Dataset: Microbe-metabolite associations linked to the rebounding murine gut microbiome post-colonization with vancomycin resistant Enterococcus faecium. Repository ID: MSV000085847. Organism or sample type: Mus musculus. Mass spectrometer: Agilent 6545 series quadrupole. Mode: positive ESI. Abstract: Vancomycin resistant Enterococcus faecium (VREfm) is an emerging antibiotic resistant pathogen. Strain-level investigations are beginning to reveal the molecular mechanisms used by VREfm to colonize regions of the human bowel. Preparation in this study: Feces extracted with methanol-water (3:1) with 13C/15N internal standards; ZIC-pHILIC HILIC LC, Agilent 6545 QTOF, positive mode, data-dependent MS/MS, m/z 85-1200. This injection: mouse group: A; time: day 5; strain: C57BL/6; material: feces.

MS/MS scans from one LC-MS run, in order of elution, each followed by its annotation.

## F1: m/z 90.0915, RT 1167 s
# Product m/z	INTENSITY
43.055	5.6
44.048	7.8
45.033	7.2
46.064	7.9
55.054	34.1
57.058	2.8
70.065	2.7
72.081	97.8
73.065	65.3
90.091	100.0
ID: Ion formula C4H12NO+; adduct and structure open. Class: Organonitrogen compounds. May be an in-source fragment.
Peak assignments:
  43.055 C3H7+ loss of CH5NO
  45.033 C2H5O+ loss of C2H7N
  46.064 C2H8N+ loss of C2H4O
  55.054 C4H7+ loss of H2O + NH3
  72.081 C4H10N+ loss of H2O
  73.065 C4H9O+ loss of NH3
  90.091 precursor

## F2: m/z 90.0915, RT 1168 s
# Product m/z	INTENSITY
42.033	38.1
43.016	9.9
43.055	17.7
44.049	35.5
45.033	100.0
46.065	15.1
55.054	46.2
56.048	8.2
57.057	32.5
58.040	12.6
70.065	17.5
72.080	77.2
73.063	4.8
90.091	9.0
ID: Ion formula C4H12NO+; adduct and structure open. May be an in-source fragment.
Peak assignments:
  42.033 C2H4N+ loss of C2H8O
  43.055 C3H7+ loss of CH5NO
  44.049 C2H6N+ loss of C2H6O
  45.033 C2H5O+ loss of C2H7N
  46.065 C2H8N+ loss of C2H4O
  55.054 C4H7+ loss of H2O + NH3
  72.080 C4H10N+ loss of H2O
  90.091 precursor

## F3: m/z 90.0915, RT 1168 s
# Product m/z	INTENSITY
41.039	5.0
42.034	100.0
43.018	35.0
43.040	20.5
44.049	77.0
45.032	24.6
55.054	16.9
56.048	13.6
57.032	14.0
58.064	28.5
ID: Ion formula C4H12NO+; adduct and structure open. Class: Organonitrogen compounds. May be an in-source fragment.
Peak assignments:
  41.039 C3H5+ loss of CH7NO
  42.034 C2H4N+ loss of C2H8O
  43.018 C2H3O+ loss of C2H9N
  44.049 C2H6N+ loss of C2H6O
  55.054 C4H7+ loss of H2O + NH3
  58.064 C3H8N+ loss of CH4O

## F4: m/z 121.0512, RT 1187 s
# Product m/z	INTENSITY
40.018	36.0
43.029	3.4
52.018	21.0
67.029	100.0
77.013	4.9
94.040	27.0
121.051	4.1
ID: [M+H]+, C5H4N4, c1ncc2nc[nH]c2n1, Purine [level 2] Stereochemistry is not determined.
Peak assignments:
  40.018 C2H2N+ loss of C3H3N3
  52.018 C3H2N+ loss of C2H3N3
  67.029 C3H3N2+ loss of C2H2N2
  94.040 C4H4N3+ loss of HCN
  121.051 precursor

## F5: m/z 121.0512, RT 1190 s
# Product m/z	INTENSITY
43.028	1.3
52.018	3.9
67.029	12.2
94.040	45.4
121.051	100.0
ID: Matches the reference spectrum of Purine. Formula C5H4N4, ion [M+H]+, structure n1c[nH]c2ncncc12. Regioisomers cannot be ruled out by MS2.
Peak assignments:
  52.018 C3H2N+ loss of C2H3N3
  67.029 C3H3N2+ loss of C2H2N2
  94.040 C4H4N3+ loss of HCN
  121.051 precursor

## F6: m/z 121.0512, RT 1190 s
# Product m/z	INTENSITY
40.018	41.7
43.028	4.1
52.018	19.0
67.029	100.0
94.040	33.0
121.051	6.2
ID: Level 2: Purine | C5H4N4 | [M+H]+ | c1ncc2nc[nH]c2n1.
Peak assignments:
  40.018 C2H2N+ loss of C3H3N3
  52.018 C3H2N+ loss of C2H3N3
  67.029 C3H3N2+ loss of C2H2N2
  94.040 C4H4N3+ loss of HCN
  121.051 precursor

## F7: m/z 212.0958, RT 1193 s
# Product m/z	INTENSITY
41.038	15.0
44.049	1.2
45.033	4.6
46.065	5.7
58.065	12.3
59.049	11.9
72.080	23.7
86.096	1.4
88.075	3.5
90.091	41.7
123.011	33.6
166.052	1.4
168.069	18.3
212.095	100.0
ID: Ion formula C7H18NO4S+; adduct and structure open. Class: Organic sulfonic acids and derivatives.
Peak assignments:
  41.038 C3H5+
  45.033 C2H5O+
  46.065 C2H8N+
  58.065 C3H8N+
  59.049 C3H7O+
  72.080 C4H10N+
  88.075 C4H10NO+
  90.091 C4H12NO+
  123.011 C3H7O3S+ loss of C4H11NO
  168.069 C5H14NO3S+ loss of C2H4O
  212.095 precursor

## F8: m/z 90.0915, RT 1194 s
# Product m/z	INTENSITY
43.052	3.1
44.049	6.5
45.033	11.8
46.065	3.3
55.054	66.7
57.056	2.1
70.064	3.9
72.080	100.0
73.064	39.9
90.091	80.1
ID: Ion formula C4H12NO+; adduct and structure open. Class: Organonitrogen compounds. May be an in-source fragment.
Peak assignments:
  44.049 C2H6N+ loss of C2H6O
  45.033 C2H5O+ loss of C2H7N
  55.054 C4H7+ loss of H2O + NH3
  72.080 C4H10N+ loss of H2O
  73.064 C4H9O+ loss of NH3
  90.091 precursor

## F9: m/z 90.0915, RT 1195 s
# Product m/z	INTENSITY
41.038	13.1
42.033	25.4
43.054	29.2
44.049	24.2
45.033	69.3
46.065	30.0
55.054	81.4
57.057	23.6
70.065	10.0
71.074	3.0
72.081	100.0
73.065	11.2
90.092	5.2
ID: Ion formula C4H12NO+; adduct and structure open. May be an in-source fragment.
Peak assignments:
  41.038 C3H5+ loss of CH7NO
  42.033 C2H4N+ loss of C2H8O
  43.054 C3H7+ loss of CH5NO
  44.049 C2H6N+ loss of C2H6O
  45.033 C2H5O+ loss of C2H7N
  46.065 C2H8N+ loss of C2H4O
  55.054 C4H7+ loss of H2O + NH3
  72.081 C4H10N+ loss of H2O
  73.065 C4H9O+ loss of NH3
  90.092 precursor

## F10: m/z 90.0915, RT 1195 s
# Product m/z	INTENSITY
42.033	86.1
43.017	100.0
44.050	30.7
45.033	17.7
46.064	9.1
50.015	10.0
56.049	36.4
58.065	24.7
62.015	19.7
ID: Ion formula C4H12NO+; adduct and structure open. May be an in-source fragment.
Peak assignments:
  42.033 C2H4N+ loss of C2H8O
  43.017 C2H3O+ loss of C2H9N
  44.050 C2H6N+ loss of C2H6O
  45.033 C2H5O+ loss of C2H7N
  56.049 C3H6N+ loss of CH6O
  58.065 C3H8N+ loss of CH4O

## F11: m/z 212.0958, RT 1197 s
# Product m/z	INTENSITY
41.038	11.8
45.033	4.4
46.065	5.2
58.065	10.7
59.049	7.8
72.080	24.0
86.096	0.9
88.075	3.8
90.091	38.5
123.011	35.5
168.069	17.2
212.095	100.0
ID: Ion formula C7H18NO4S+; adduct and structure open. Class: Organic sulfonic acids and derivatives.
Peak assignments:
  41.038 C3H5+
  45.033 C2H5O+
  46.065 C2H8N+
  58.065 C3H8N+
  59.049 C3H7O+
  72.080 C4H10N+
  88.075 C4H10NO+
  90.091 C4H12NO+
  123.011 C3H7O3S+ loss of C4H11NO
  168.069 C5H14NO3S+ loss of C2H4O
  212.095 precursor

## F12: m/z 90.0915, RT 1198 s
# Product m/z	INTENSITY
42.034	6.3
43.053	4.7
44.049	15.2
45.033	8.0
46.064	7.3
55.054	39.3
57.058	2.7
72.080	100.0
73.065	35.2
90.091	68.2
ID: Ion formula C4H12NO+; adduct and structure open. Class: Organonitrogen compounds. May be an in-source fragment.
Peak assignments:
  42.034 C2H4N+ loss of C2H8O
  43.053 C3H7+ loss of CH5NO
  44.049 C2H6N+ loss of C2H6O
  45.033 C2H5O+ loss of C2H7N
  46.064 C2H8N+ loss of C2H4O
  55.054 C4H7+ loss of H2O + NH3
  72.080 C4H10N+ loss of H2O
  73.065 C4H9O+ loss of NH3
  90.091 precursor

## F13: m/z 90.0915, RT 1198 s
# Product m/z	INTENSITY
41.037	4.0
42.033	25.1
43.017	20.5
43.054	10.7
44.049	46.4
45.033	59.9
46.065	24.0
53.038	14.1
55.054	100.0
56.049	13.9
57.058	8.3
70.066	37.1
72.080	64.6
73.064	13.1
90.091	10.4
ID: Ion formula C4H12NO+; adduct and structure open. May be an in-source fragment.
Peak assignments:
  42.033 C2H4N+ loss of C2H8O
  43.017 C2H3O+ loss of C2H9N
  43.054 C3H7+ loss of CH5NO
  44.049 C2H6N+ loss of C2H6O
  45.033 C2H5O+ loss of C2H7N
  46.065 C2H8N+ loss of C2H4O
  55.054 C4H7+ loss of H2O + NH3
  56.049 C3H6N+ loss of CH6O
  72.080 C4H10N+ loss of H2O
  73.064 C4H9O+ loss of NH3
  90.091 precursor

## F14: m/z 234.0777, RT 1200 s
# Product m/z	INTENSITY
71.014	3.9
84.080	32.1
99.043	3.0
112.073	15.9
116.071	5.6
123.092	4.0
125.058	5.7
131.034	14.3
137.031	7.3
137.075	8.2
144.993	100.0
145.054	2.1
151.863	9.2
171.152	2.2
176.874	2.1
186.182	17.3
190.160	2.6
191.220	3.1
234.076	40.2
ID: Likely formula C7H17NO4S ([M+Na]+, ion C7H17NNaO4S+). Class: Organic sulfonic acids and derivatives.
Peak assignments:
  84.080 C5H10N+
  112.073 C4H11NNaO+
  116.071 C5H10NO2+
  125.058 C5H10NaO2+
  144.993 C3H6NaO3S+ loss of C4H11NO
  234.076 precursor
Structure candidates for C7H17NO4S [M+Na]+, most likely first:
  C[N+](C)(CCO)CCCS(=O)(=O)[O-], p=26%
  something else, p=74%

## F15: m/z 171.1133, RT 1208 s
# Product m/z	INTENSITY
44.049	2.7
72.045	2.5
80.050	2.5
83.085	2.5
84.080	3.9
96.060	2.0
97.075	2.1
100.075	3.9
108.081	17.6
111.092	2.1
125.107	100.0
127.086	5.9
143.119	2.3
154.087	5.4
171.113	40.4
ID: Likely formula C8H14N2O2 ([M+H]+, ion C8H15N2O2+). Class: Carboxylic acids and derivatives.
Peak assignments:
  108.081 C7H10N+ loss of CH5NO2
  125.107 C7H13N2+ loss of CH2O2
  127.086 C6H11N2O+ loss of C2H4O
  171.113 precursor

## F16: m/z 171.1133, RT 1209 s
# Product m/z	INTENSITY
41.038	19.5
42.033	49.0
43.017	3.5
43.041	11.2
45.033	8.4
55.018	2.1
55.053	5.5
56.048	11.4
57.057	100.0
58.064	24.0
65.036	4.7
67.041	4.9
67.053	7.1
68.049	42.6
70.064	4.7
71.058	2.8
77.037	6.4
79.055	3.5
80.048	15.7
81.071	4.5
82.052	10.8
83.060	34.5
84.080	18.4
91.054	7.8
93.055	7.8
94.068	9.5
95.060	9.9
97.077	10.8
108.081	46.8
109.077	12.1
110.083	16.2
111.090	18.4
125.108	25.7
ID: Ion formula C8H15N2O2+; adduct and structure open.
Peak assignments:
  41.038 C3H5+
  42.033 C2H4N+
  45.033 C2H5O+
  58.064 C3H8N+
  68.049 C4H6N+
  83.060 C4H7N2+ loss of C4H8O2
  84.080 C5H10N+ loss of C3H5NO2
  91.054 C7H7+ loss of CH8N2O2
  95.060 C5H7N2+ loss of C3H8O2
  97.077 C5H9N2+ loss of C3H6O2
  108.081 C7H10N+ loss of CH5NO2
  125.108 C7H13N2+ loss of CH2O2

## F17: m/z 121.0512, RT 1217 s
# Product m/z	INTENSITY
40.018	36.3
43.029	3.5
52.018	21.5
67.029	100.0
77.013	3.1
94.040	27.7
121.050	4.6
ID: Purine, C5H4N4, [M+H]+, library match (level 2). SMILES c1ncc2nc[nH]c2n1 No standard was run, so an isomer is possible. Class: Organoheterocyclic compounds / Imidazopyrimidines.
Peak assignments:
  40.018 C2H2N+ loss of C3H3N3
  52.018 C3H2N+ loss of C2H3N3
  67.029 C3H3N2+ loss of C2H2N2
  94.040 C4H4N3+ loss of HCN
  121.050 precursor

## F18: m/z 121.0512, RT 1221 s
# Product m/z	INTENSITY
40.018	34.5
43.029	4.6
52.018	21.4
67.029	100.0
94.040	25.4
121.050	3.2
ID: Level 2: Purine | C5H4N4 | [M+H]+ | c1ncc2nc[nH]c2n1. Belongs to Organoheterocyclic compounds / Imidazopyrimidines.
Peak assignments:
  40.018 C2H2N+ loss of C3H3N3
  52.018 C3H2N+ loss of C2H3N3
  67.029 C3H3N2+ loss of C2H2N2
  94.040 C4H4N3+ loss of HCN
  121.050 precursor
